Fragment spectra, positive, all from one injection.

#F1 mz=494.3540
84.0774(4) 155.0078(8) 169.0234(3) 322.3426(100)[C22H44N+ (loss of C3H9O6P)] 323.3476(23) 324.3508(4) 335.1839(2) 340.3536(20)[C22H46NO+ (loss of C3H7O5P)] 341.3559(6) 420.3148(4) 421.3290(4) 476.3447(6)[C25H51NO5P+ (loss of H2O)] 477.3502(4) 494.3550(14)[precursor]
ID: [M+H]+ of LPE O-20:1, C25H52NO6P. It comes off at 7.2 min.

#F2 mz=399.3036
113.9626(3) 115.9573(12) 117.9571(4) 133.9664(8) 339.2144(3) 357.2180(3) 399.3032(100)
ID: No annotation. It comes off at 7.0 min.

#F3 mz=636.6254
250.2491(10) 252.2677(8)[C17H34N+] 264.2657(100)[C18H34N+] 265.2697(20) 282.2774(19)[C18H36NO+] 283.2692(4) 618.6125(9)[C41H80NO2+ (loss of H2O)] 619.6175(4)
ID: Level 3: Cer 18:1;O2/23:0 | C41H81NO3 | [M+H]+. It comes off at 10.8 min.

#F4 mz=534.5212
250.2481(5) 252.2676(9)[C17H34N+] 256.2592(2) 264.2660(100)[C18H34N+] 265.2689(18) 278.2792(2) 282.2754(26)[C18H36NO+] 283.2783(4) 520.4968(2)
ID: Cer 18:1;O2/17:0, C35H69NO3, [M+H-H2O]+; ceramide by its class-specific fragments. Double-bond positions are not determined. It comes off at 9.7 min.

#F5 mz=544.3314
86.0942(4) 104.1053(46)[C5H14NO+] 105.1069(3) 146.9795(15) 164.9912(3) 180.9553(3) 184.0716(8) 240.0968(3) 339.2191(3) 339.2846(20)[C19H40NaO3+] 340.2863(4) 372.1872(3) 441.2354(2) 475.2083(6) 476.2128(2) 485.2576(100)[C23H43NaO7P+ (loss of C3H9N)] 486.2608(27) 487.2580(2) 504.3396(8) 505.3496(2) 541.3274(5) 541.8224(4) 542.3239(3) 544.3314(17)
ID: Likely formula C26H52NO7P ([M+Na]+, ion C26H52NNaO7P+). It comes off at 6.3 min.

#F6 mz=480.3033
104.1056(7)[C5H14NO+] 124.9971(3) 135.1148(3) 155.0089(4)[C3H8O5P+] 173.0180(2) 184.0705(10) 216.0593(2) 308.2912(16)[C20H38NO+ (loss of C3H9O6P)] 309.2931(3) 339.2856(100)[C21H39O3+ (loss of C2H8NO4P)] 340.2892(27) 421.2021(3) 475.2062(6)
ID: Composition C23H47NO7P+; not identified further. It comes off at 6.3 min.

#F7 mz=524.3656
86.0952(4) 104.1053(21)[C5H14NO+] 124.9974(7) 184.0704(100) 185.0736(5) 258.1068(3) 341.3008(6)[C21H41O3+ (loss of C5H14NO4P)] 506.3558(4)[C26H53NO6P+ (loss of H2O)] 524.3649(23)[precursor]
ID: Composition C26H55NO7P+; not identified further. Class: Glycerophospholipids. It comes off at 6.6 min.

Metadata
Organism: Homo sapiens
MS platform: impact
Sample: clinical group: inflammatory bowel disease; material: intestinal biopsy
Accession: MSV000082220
